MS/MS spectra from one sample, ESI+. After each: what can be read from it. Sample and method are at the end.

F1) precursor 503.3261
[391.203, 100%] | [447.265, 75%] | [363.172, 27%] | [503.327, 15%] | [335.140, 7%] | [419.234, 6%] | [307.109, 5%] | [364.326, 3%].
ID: C30H48O4P+; most likely C30H47O4P as [M+H]+. No structure assigned. (p = 0.96). tR 2533 s.
Annotated peaks: 307.109 C16H20O4P+; 335.140 C18H24O4P+; 363.172 C20H28O4P+; 391.203 C22H32O4P+; 419.234 C24H36O4P+ (C6H12 lost); 447.265 C26H40O4P+ (C4H8 lost); 503.327 C30H48O4P+ (precursor)

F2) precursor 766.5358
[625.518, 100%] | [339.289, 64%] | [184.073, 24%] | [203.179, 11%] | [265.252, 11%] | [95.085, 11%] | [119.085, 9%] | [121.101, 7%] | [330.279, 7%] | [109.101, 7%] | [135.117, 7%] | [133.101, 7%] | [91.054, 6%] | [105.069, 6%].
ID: Ion formula C43H77NO8P+; adduct and structure open. (p = 1.00). tR 3246 s.
Annotated peaks: 91.054 C7H7+; 95.085 C7H11+; 105.069 C8H9+; 109.101 C8H13+; 119.085 C9H11+; 121.101 C9H13+; 133.101 C10H13+; 135.117 C10H15+; 184.073 C5H15NO4P+; 203.179 C15H23+; 265.252 C18H33O+; 330.279 C22H36NO+; 339.289 C21H39O3+; 625.518 C41H69O4+

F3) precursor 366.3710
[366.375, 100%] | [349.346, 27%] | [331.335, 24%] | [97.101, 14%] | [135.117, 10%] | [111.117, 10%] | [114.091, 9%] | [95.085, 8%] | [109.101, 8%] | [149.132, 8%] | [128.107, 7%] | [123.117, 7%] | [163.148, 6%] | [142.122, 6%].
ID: C24H48NO+; most likely C24H47NO as [M+H]+. No structure assigned. (p = 0.98). tR 2780 s.
Annotated peaks: 95.085 C7H11+; 97.101 C7H13+; 109.101 C8H13+; 111.117 C8H15+; 114.091 C6H12NO+; 123.117 C9H15+; 128.107 C7H14NO+; 135.117 C10H15+; 142.122 C8H16NO+; 149.132 C11H17+; 163.148 C12H19+; 331.335 C24H43+ (H2O + NH3 lost); 349.346 C24H45O+ (NH3 lost); 366.375 C24H48NO+ (precursor)

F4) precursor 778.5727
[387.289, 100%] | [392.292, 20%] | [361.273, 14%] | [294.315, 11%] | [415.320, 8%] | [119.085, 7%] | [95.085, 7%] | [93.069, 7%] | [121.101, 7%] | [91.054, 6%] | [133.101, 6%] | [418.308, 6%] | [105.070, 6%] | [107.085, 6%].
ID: Ion formula C45H81NO7P+; adduct and structure open. (p = 1.00). tR 3535 s.
Annotated peaks: 91.054 C7H7+; 93.069 C7H9+; 95.085 C7H11+; 105.070 C8H9+; 107.085 C8H11+; 119.085 C9H11+; 121.101 C9H13+; 133.101 C10H13+; 294.315 C20H40N+; 361.273 C23H37O3+; 387.289 C25H39O3+; 415.320 C27H43O3+

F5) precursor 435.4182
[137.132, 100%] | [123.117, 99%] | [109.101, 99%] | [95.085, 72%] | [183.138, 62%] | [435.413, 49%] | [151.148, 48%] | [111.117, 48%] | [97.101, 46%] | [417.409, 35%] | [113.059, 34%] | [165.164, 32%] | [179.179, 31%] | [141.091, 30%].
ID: Ion formula C29H55O2+; adduct and structure open. (p = 0.93). tR 3127 s.
Annotated peaks: 95.085 C7H11+; 97.101 C7H13+; 109.101 C8H13+; 111.117 C8H15+; 113.059 C6H9O2+; 123.117 C9H15+; 137.132 C10H17+; 141.091 C8H13O2+; 151.148 C11H19+; 165.164 C12H21+; 179.179 C13H23+; 183.138 C11H19O2+; 417.409 C29H53O+ (H2O lost)

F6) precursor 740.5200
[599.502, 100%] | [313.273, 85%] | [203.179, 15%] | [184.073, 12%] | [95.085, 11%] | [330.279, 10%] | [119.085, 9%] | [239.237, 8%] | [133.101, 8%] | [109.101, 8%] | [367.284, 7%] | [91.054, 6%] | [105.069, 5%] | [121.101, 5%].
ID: Ion formula C41H75NO8P+; adduct and structure open. Class: Glycerophospholipids. (p = 1.00). tR 3264 s.
Annotated peaks: 91.054 C7H7+; 95.085 C7H11+; 105.069 C8H9+; 109.101 C8H13+; 119.085 C9H11+; 121.101 C9H13+; 133.101 C10H13+; 184.073 C5H15NO4P+; 203.179 C15H23+; 239.237 C16H31O+; 313.273 C19H37O3+; 330.279 C22H36NO+; 367.284 C22H39O4+; 599.502 C39H67O4+

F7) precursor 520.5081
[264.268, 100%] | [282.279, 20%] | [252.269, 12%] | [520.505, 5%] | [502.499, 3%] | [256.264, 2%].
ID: Fragments are those of a ceramide. Mass fits Cer 18:1;O2/16:0, C34H67NO3, as [M+H-H2O]+. tR 3373 s.
Annotated peaks: 252.269 C17H34N+; 264.268 C18H34N+; 282.279 C18H36NO+; 520.505 C34H66NO2+ (precursor)

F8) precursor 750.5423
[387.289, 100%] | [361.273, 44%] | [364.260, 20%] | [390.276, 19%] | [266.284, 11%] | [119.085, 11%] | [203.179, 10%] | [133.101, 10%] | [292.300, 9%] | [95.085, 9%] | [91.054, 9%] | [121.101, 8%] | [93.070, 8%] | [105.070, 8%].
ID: Ion formula C43H77NO7P+; adduct and structure open. (p = 1.00). tR 3344 s.
Annotated peaks: 91.054 C7H7+; 93.070 C7H9+; 95.085 C7H11+; 105.070 C8H9+; 119.085 C9H11+; 121.101 C9H13+; 133.101 C10H13+; 203.179 C15H23+; 266.284 C18H36N+; 292.300 C20H38N+; 361.273 C23H37O3+; 364.260 C18H39NO4P+; 387.289 C25H39O3+; 390.276 C20H41NO4P+

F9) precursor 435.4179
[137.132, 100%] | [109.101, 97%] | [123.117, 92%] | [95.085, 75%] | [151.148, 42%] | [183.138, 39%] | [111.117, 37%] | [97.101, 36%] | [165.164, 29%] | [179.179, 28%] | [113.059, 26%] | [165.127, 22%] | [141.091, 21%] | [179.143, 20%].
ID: Ion formula C29H55O2+; adduct and structure open. (p = 0.93). tR 3190 s.
Annotated peaks: 95.085 C7H11+; 97.101 C7H13+; 109.101 C8H13+; 111.117 C8H15+; 113.059 C6H9O2+; 123.117 C9H15+; 137.132 C10H17+; 141.091 C8H13O2+; 151.148 C11H19+; 165.127 C11H17O+; 165.164 C12H21+; 179.143 C12H19O+; 179.179 C13H23+; 183.138 C11H19O2+

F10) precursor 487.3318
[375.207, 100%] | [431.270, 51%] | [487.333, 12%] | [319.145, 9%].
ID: C30H48O3P+; most likely C30H47O3P as [M+H]+. No structure assigned. (p = 0.97). tR 2496 s.
Annotated peaks: 319.145 C18H24O3P+; 375.207 C22H32O3P+; 431.270 C26H40O3P+ (C4H8 lost); 487.333 C30H48O3P+ (precursor)

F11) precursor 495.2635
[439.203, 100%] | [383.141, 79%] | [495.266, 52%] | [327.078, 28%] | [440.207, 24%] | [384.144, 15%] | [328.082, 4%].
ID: Ion formula C30H40O4P+; adduct and structure open. (p = 1.00). tR 3550 s.
Annotated peaks: 327.078 C18H16O4P+; 383.141 C22H24O4P+; 439.203 C26H32O4P+ (C4H8 lost); 495.266 C30H40O4P+ (precursor)

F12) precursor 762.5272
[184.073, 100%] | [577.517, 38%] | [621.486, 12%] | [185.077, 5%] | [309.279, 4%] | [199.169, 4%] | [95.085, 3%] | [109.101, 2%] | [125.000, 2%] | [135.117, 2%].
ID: Fragments are those of a phosphatidylserine. Mass fits PS 34:1, C40H76NO10P, as [M+H]+. Only the total of carbons and double bonds is known. tR 2924 s.
Annotated peaks: 577.517 C37H69O4+

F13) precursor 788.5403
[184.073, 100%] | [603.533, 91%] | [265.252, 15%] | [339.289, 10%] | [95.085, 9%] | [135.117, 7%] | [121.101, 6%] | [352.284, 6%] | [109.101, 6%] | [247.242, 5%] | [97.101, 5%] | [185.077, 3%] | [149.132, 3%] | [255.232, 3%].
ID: Level 3: PS 36:2 | C42H78NO10P | [M+H]+. tR 2699 s.
Annotated peaks: 95.085 C7H11+; 97.101 C7H13+; 109.101 C8H13+; 121.101 C9H13+; 135.117 C10H15+; 247.242 C18H31+; 265.252 C18H33O+; 339.289 C21H39O3+; 352.284 C21H38NO3+; 603.533 C39H71O4+

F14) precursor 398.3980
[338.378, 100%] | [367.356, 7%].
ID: C25H52NO2+; most likely C25H51NO2 as [M+H]+. No structure assigned. (p = 0.97). tR 3472 s.
Annotated peaks: 338.378 C23H48N+ (C2H4O2 lost); 367.356 C24H47O2+ (CH5N lost)

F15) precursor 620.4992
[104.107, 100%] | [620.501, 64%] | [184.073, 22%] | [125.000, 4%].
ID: Lipid LPC O-26:1 (C34H70NO6P, [M+H]+); chains and positions are not fixed. (p = 0.96). tR 2909 s.
Annotated peaks: 104.107 C5H14NO+; 184.073 C5H15NO4P+; 620.501 C34H71NO6P+ (precursor)

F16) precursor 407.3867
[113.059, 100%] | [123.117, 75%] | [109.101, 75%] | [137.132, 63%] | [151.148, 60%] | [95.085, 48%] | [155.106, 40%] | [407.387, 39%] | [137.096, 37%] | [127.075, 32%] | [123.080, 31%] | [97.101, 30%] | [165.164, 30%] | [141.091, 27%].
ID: Ion formula C27H51O2+; adduct and structure open. (p = 0.94). tR 2833 s.
Annotated peaks: 95.085 C7H11+; 97.101 C7H13+; 109.101 C8H13+; 113.059 C6H9O2+; 123.080 C8H11O+; 123.117 C9H15+; 127.075 C7H11O2+; 137.096 C9H13O+; 137.132 C10H17+; 141.091 C8H13O2+; 151.148 C11H19+; 155.106 C9H15O2+; 165.164 C12H21+; 407.387 C27H51O2+ (precursor)

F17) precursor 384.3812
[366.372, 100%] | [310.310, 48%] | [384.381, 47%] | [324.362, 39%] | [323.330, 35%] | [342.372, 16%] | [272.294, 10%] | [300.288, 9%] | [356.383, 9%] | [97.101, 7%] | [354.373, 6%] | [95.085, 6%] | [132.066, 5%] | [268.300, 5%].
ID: C24H50NO2+; most likely C24H49NO2 as [M+H]+. No structure assigned. (p = 0.75). tR 2540 s.
Annotated peaks: 95.085 C7H11+; 97.101 C7H13+; 268.300 C18H38N+; 272.294 C17H38NO+; 300.288 C18H38NO2+ (C6H12 lost); 310.310 C20H40NO+ (C4H10O lost); 323.330 C22H43O+ (C2H7NO lost); 324.362 C22H46N+ (C2H4O2 lost); 342.372 C22H48NO+ (C2H2O lost); 354.373 C23H48NO+ (CH2O lost); 366.372 C24H48NO+ (H2O lost); 384.381 C24H50NO2+ (precursor)

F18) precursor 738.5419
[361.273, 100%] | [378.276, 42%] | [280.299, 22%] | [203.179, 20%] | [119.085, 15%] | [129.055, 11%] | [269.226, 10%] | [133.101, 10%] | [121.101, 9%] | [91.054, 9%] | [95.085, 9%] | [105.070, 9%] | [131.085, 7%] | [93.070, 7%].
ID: Ion formula C42H77NO7P+; adduct and structure open. Class: Glycerophospholipids. (p = 1.00). tR 3462 s.
Annotated peaks: 91.054 C7H7+; 93.070 C7H9+; 95.085 C7H11+; 105.070 C8H9+; 119.085 C9H11+; 121.101 C9H13+; 129.055 C6H9O3+; 131.085 C10H11+; 133.101 C10H13+; 203.179 C15H23+; 269.226 C20H29+; 280.299 C19H38N+; 361.273 C23H37O3+

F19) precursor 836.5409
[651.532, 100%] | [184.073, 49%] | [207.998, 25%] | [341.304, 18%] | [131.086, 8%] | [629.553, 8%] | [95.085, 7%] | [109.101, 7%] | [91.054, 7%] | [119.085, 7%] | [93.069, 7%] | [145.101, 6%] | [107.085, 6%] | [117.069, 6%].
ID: PS 40:6, C46H78NO10P, [M+H]+; phosphatidylserine by its class-specific fragments. tR 2744 s.
Annotated peaks: 91.054 C7H7+; 93.069 C7H9+; 95.085 C7H11+; 107.085 C8H11+; 109.101 C8H13+; 117.069 C9H9+; 119.085 C9H11+; 131.086 C10H11+; 145.101 C11H13+; 341.304 C21H41O3+

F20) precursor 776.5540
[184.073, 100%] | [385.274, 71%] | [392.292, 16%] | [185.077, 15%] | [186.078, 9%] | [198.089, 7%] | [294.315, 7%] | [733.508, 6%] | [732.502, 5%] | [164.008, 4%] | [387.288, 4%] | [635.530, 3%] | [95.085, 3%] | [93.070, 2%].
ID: Ion formula C45H79NO7P+; adduct and structure open. (p = 0.99). tR 3520 s.
Annotated peaks: 184.073 C5H15NO4P+; 198.089 C6H17NO4P+; 294.315 C20H40N+; 385.274 C25H37O3+

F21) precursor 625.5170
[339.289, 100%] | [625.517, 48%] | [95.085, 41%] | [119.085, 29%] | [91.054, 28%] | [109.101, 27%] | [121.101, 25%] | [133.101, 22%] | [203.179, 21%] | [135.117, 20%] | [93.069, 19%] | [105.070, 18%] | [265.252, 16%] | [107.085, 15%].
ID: C41H69O4+; most likely C41H70O5 as [M+H-H2O]+. No structure assigned. (p = 0.98). tR 2822 s.
Annotated peaks: 91.054 C7H7+; 93.069 C7H9+; 95.085 C7H11+; 105.070 C8H9+; 107.085 C8H11+; 109.101 C8H13+; 119.085 C9H11+; 121.101 C9H13+; 133.101 C10H13+; 135.117 C10H15+; 203.179 C15H23+; 265.252 C18H33O+; 339.289 C21H39O3+; 625.517 C41H69O4+ (precursor)

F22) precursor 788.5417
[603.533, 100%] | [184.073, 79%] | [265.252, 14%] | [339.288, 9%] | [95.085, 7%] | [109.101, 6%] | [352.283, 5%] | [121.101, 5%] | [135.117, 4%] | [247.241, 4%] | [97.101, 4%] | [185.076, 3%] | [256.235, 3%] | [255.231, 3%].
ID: Level 3: PS 36:2 | C42H78NO10P | [M+H]+. tR 2633 s.
Annotated peaks: 95.085 C7H11+; 109.101 C8H13+; 121.101 C9H13+; 135.117 C10H15+; 265.252 C18H33O+; 339.288 C21H39O3+; 352.283 C21H38NO3+; 603.533 C39H71O4+

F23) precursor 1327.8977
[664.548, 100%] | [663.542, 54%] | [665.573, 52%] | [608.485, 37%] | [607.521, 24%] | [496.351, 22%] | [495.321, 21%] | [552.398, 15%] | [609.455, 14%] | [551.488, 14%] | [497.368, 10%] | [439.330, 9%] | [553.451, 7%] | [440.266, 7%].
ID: No annotation. tR 3553 s.

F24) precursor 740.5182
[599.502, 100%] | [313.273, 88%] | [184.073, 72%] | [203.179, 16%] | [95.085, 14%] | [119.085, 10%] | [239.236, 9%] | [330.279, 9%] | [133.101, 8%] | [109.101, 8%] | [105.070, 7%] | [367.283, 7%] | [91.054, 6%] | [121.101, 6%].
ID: Ion formula C41H75NO8P+; adduct and structure open. (p = 1.00). tR 3204 s.
Annotated peaks: 91.054 C7H7+; 95.085 C7H11+; 105.070 C8H9+; 109.101 C8H13+; 119.085 C9H11+; 121.101 C9H13+; 133.101 C10H13+; 184.073 C5H15NO4P+; 203.179 C15H23+; 239.236 C16H31O+; 313.273 C19H37O3+; 330.279 C22H36NO+; 367.283 C22H39O4+; 599.502 C39H67O4+

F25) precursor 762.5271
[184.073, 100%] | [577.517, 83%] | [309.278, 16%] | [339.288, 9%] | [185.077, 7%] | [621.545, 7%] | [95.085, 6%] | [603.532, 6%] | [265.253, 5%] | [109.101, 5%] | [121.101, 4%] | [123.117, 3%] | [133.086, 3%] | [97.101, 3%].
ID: [M+H]+ of PS 34:1, C40H76NO10P (rule-based lipid annotation). tR 2767 s.
Annotated peaks: 95.085 C7H11+; 109.101 C8H13+; 121.101 C9H13+; 265.253 C18H33O+; 309.278 C20H37O2+; 339.288 C21H39O3+; 577.517 C37H69O4+; 603.532 C39H71O4+; 621.545 C39H73O5+

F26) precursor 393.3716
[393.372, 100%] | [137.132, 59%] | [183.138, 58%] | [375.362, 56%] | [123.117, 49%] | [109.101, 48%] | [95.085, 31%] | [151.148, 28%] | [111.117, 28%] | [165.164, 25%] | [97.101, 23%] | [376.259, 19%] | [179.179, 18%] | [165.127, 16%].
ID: Ion formula probably C26H49O2+. (p = 0.82). tR 2599 s.
Annotated peaks: 95.085 C7H11+; 97.101 C7H13+; 109.101 C8H13+; 111.117 C8H15+; 123.117 C9H15+; 137.132 C10H17+; 151.148 C11H19+; 165.127 C11H17O+; 165.164 C12H21+; 179.179 C13H23+; 183.138 C11H19O2+; 375.362 C26H47O+ (H2O lost); 393.372 C26H49O2+ (precursor)

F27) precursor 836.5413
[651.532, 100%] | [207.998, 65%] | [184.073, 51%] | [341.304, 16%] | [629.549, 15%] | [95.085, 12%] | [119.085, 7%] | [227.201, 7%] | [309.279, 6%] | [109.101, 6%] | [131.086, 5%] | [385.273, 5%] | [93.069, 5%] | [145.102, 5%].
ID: Level 3: PS 40:6 | C46H78NO10P | [M+H]+. tR 2619 s.
Annotated peaks: 93.069 C7H9+; 95.085 C7H11+; 109.101 C8H13+; 119.085 C9H11+; 131.086 C10H11+; 227.201 C14H27O2+; 309.279 C20H37O2+; 341.304 C21H41O3+; 385.273 C25H37O3+; 629.549 C41H73O4+

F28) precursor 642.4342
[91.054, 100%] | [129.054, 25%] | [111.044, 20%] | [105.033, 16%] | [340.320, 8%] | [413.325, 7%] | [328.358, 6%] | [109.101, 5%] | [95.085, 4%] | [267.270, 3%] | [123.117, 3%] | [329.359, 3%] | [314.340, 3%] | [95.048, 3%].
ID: C38H60NO7+; most likely C38H56O7 as [M+NH4]+. No structure assigned. (p = 0.96). tR 2539 s.
Annotated peaks: 91.054 C7H7+; 95.085 C7H11+; 105.033 C7H5O+; 109.101 C8H13+; 111.044 C6H7O2+; 129.054 C6H9O3+; 328.358 C21H46NO+; 340.320 C21H42NO2+; 413.325 C24H45O5+
Chance of each structure for C38H56O7 [M+NH4]+: CCCCCCCCCCCCCCCCCC(=O)OCC(O)C1OC(c2ccccc2)OC2COC(c3ccccc3)OC21: 0.12; CC(C)CCCCCCCCCCCCCCC(=O)OCC(O)C1OC(c2ccccc2)OC2COC(c3ccccc3)OC21: 0.04; something else: 0.84

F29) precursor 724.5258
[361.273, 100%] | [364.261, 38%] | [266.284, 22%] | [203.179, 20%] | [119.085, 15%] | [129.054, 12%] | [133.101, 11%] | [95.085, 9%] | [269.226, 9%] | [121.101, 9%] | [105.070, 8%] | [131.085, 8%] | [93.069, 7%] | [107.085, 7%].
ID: Ion formula C41H75NO7P+; adduct and structure open. (p = 1.00). tR 3317 s.
Annotated peaks: 93.069 C7H9+; 95.085 C7H11+; 105.070 C8H9+; 107.085 C8H11+; 119.085 C9H11+; 121.101 C9H13+; 129.054 C6H9O3+; 131.085 C10H11+; 133.101 C10H13+; 203.179 C15H23+; 266.284 C18H36N+; 269.226 C20H29+; 361.273 C23H37O3+

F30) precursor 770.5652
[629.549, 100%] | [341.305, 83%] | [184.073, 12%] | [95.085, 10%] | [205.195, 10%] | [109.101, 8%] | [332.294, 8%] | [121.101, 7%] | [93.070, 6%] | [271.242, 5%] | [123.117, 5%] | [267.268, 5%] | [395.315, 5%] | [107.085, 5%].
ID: Ion formula C43H81NO8P+; adduct and structure open. Class: Glycerophospholipids. (p = 1.00). tR 3555 s.
Annotated peaks: 93.070 C7H9+; 95.085 C7H11+; 107.085 C8H11+; 109.101 C8H13+; 121.101 C9H13+; 123.117 C9H15+; 184.073 C5H15NO4P+; 205.195 C15H25+; 267.268 C18H35O+; 271.242 C20H31+; 332.294 C22H38NO+; 341.305 C21H41O3+; 395.315 C24H43O4+; 629.549 C41H73O4+

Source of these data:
Sample origin: Homo sapiens
Instrument: LTQ Orbitrap Velos
Preparation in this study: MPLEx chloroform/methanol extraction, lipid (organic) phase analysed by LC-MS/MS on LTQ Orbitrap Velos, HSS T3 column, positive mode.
Time: 0 h
Extract: MPLEx chloroform phase (lipids)
Material: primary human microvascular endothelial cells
Treatment: mock infection
Method: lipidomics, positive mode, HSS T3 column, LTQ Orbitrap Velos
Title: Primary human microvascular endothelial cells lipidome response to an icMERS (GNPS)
